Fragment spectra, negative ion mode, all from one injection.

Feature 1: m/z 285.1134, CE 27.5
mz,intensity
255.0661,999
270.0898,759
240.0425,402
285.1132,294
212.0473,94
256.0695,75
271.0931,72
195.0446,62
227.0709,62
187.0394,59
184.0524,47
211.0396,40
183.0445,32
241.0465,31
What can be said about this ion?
Level 3: related to the [M-H]- ion of 3'-Hydroxypterostilbene, COc1cc(C=Cc2ccc(O)c(O)c2)cc(OC)c1, with +CH2 (+14.0157 Da). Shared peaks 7, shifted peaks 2. So [M-H]- of C17H18O4. The link is tentative. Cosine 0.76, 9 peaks.
Peak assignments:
  195.0446: C13H7O2- (C4H10O2 lost)
  211.0396: C13H7O3- (C4H10O lost)
  227.0709: C14H11O3- (C3H6O lost)
  255.0661: C15H11O4- (C2H6 lost)
  270.0898: C16H14O4-•
  285.1132: C17H17O4- (precursor)

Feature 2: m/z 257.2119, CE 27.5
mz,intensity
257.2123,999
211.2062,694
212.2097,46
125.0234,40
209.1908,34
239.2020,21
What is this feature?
The ion is C15H29O3-. Likely class: Fatty Acyls.
Peak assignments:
  209.1908: C14H25O- (CH4O2 lost)
  211.2062: C14H27O- (CH2O2 lost)
  257.2123: C15H29O3- (precursor)

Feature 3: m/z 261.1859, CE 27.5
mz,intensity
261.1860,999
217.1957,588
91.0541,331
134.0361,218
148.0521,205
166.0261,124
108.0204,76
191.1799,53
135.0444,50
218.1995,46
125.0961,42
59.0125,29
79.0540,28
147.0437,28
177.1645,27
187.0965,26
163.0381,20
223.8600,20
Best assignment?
The ion is C17H25O2-.
Peak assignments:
  135.0444: C8H7O2-
  148.0521: C9H8O2-•
  177.1645: C13H21- (C4H4O2 lost)
  191.1799: C14H23- (C3H2O2 lost)
  217.1957: C16H25- (CO2 lost)
  261.1860: C17H25O2- (precursor)

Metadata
Source given for the study: Cinnamomum camphora
Instrument: Q Exactive
Project: Reference metabolome of Cinnamomum camphora, several tissues, redundant spectra removed
